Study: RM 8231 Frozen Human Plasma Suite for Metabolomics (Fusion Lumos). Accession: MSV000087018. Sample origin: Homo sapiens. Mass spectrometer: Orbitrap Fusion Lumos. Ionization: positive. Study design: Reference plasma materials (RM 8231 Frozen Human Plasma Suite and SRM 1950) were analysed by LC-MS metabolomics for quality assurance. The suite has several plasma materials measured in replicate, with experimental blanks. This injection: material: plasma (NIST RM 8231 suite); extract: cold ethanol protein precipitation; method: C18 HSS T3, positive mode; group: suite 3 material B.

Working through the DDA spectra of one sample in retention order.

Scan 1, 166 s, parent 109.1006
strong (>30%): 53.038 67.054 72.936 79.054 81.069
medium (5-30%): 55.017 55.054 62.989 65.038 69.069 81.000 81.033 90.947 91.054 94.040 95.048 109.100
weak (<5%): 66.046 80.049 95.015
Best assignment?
Composition C8H13+; not identified further. Possibly formed in the source. (p = 1.00).
Peaks: 53.038 = C4H5+ | 55.054 = C4H7+ | 65.038 = C5H5+ | 67.054 = C5H7+ | 69.069 = C5H9+ | 79.054 = C6H7+ | 81.069 = C6H9+ | 109.100 = C8H13+ precursor

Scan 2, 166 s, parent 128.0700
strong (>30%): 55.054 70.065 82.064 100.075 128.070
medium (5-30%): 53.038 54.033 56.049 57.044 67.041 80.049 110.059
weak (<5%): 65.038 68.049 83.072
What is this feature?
Composition C6H10NO2+; not identified further. (p = 0.99).
Peaks: 53.038 = C4H5+ | 54.033 = C3H4N+ | 55.054 = C4H7+ | 56.049 = C3H6N+ | 65.038 = C5H5+ | 68.049 = C4H6N+ | 70.065 = C4H8N+ | 80.049 = C5H6N+ | 82.064 = C5H8N+ | 100.075 = C5H10NO+ | 110.059 = C6H8NO+ | 128.070 = C6H10NO2+ precursor

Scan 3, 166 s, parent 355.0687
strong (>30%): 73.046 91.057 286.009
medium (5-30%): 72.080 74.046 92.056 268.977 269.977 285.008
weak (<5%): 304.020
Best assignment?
Unassigned.

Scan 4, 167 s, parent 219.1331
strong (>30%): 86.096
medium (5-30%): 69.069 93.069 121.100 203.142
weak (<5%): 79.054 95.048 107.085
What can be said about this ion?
C9H19N2O4+; most likely C9H18N2O4 as [M+H]+. No structure assigned. (p = 1.00).
Chance of each structure for C9H18N2O4 [M+H]+: isoleucylserine, CCC(C)C(N)C(=O)NC(CO)C(=O)O, p=0.18 | other, p=0.82
Peaks: 69.069 = C5H9+ | 79.054 = C6H7+ | 86.096 = C5H12N+ | 93.069 = C7H9+ | 95.048 = C6H7O+ | 107.085 = C8H11+

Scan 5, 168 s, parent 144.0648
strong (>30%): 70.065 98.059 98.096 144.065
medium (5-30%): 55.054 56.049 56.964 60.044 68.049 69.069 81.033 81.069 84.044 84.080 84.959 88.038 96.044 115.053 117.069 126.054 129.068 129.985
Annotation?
Composition C6H10NO3+; not identified further. (p = 0.95).
Peaks: 55.054 = C4H7+ | 56.049 = C3H6N+ | 60.044 = C2H6NO+ | 68.049 = C4H6N+ | 69.069 = C5H9+ | 70.065 = C4H8N+ | 81.033 = C5H5O+ | 84.044 = C4H6NO+ | 88.038 = C3H6NO2+ | 96.044 = C5H6NO+ | 98.059 = C5H8NO+ | 126.054 = C6H8NO2+ | 144.065 = C6H10NO3+ precursor

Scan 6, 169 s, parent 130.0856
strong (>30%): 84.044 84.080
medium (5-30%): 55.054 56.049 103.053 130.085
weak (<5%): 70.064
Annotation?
Composition C6H12NO2+; not identified further. (p = 1.00).
Peaks: 55.054 = C4H7+ | 56.049 = C3H6N+ | 70.064 = C4H8N+ | 84.044 = C4H6NO+ | 84.080 = C5H10N+ | 130.085 = C6H12NO2+ precursor

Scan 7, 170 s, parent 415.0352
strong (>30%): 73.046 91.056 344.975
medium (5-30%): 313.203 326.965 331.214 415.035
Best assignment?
Not annotated.

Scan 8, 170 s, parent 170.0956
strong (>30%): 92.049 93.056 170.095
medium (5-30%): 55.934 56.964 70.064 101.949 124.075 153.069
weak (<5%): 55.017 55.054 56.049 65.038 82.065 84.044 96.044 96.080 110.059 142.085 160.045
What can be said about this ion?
Composition C12H12N+; not identified further. (p = 1.00).
Peaks: 55.054 = C4H7+ | 56.049 = C3H6N+ | 65.038 = C5H5+ | 70.064 = C4H8N+ | 82.065 = C5H8N+ | 92.049 = C6H6N+ | 93.056 = C6H7N+• | 153.069 = C12H9+ | 170.095 = C12H12N+ precursor

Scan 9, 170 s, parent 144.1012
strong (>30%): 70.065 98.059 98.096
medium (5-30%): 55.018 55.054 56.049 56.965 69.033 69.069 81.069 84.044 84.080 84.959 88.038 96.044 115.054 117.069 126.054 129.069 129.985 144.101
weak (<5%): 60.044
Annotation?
Composition C7H14NO2+; not identified further. (p = 0.99).
Peaks: 55.018 = C3H3O+ | 55.054 = C4H7+ | 56.049 = C3H6N+ | 60.044 = C2H6NO+ | 69.033 = C4H5O+ | 69.069 = C5H9+ | 70.065 = C4H8N+ | 81.069 = C6H9+ | 84.044 = C4H6NO+ | 84.080 = C5H10N+ | 88.038 = C3H6NO2+ | 96.044 = C5H6NO+ | 98.059 = C5H8NO+ | 98.096 = C6H12N+ | 144.101 = C7H14NO2+ precursor

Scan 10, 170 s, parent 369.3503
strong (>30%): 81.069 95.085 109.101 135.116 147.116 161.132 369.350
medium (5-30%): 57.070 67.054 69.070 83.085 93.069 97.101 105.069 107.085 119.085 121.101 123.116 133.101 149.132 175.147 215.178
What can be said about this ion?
Composition C27H45+; not identified further. Class: Steroids and steroid derivatives. (p = 1.00).
Peaks: 57.070 = C4H9+ | 67.054 = C5H7+ | 69.070 = C5H9+ | 81.069 = C6H9+ | 83.085 = C6H11+ | 93.069 = C7H9+ | 95.085 = C7H11+ | 97.101 = C7H13+ | 105.069 = C8H9+ | 107.085 = C8H11+ | 109.101 = C8H13+ | 119.085 = C9H11+ | 121.101 = C9H13+ | 123.116 = C9H15+ | 133.101 = C10H13+ | 135.116 = C10H15+ | 147.116 = C11H15+ | 149.132 = C11H17+ | 161.132 = C12H17+ | 175.147 = C13H19+ | 215.178 = C16H23+ | 369.350 = C27H45+ precursor

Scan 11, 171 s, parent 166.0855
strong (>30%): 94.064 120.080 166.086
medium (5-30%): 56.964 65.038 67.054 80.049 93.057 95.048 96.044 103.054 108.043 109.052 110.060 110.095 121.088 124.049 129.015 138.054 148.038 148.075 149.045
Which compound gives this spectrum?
Composition C9H12NO2+; not identified further. (p = 0.99).
Chance of each structure for C9H13NO3 [M+H-H2O]+: 5-(hydroxymethyl)-1-(3-hydroxypropyl)pyrrole-2-carbaldehyde, O=Cc1ccc(CO)n1CCCO (in silico), p=0.06 | CC(O)Cn1c(C=O)ccc1CO (in silico), p=0.04 | other, p=0.90
Peaks: 65.038 = C5H5+ | 67.054 = C5H7+ | 80.049 = C5H6N+ | 94.064 = C6H8N+ | 95.048 = C6H7O+ | 96.044 = C5H6NO+ | 103.054 = C8H7+ | 108.043 = C6H6NO+ | 110.060 = C6H8NO+ | 110.095 = C7H12N+ | 120.080 = C8H10N+ | 138.054 = C7H8NO2+ | 148.075 = C9H10NO+ | 166.086 = C9H12NO2+ precursor

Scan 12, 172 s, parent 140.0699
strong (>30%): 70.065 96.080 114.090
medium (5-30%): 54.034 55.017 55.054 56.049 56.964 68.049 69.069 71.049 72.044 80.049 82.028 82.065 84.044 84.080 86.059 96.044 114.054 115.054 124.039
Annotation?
Composition C7H10NO2+; not identified further. (p = 1.00).
Peaks: 54.034 = C3H4N+ | 55.017 = C3H3O+ | 55.054 = C4H7+ | 56.049 = C3H6N+ | 68.049 = C4H6N+ | 69.069 = C5H9+ | 70.065 = C4H8N+ | 71.049 = C4H7O+ | 72.044 = C3H6NO+ | 80.049 = C5H6N+ | 82.028 = C4H4NO+ | 82.065 = C5H8N+ | 84.044 = C4H6NO+ | 84.080 = C5H10N+ | 86.059 = C4H8NO+ | 96.044 = C5H6NO+ | 96.080 = C6H10N+ | 114.054 = C5H8NO2+ | 124.039 = C6H6NO2+
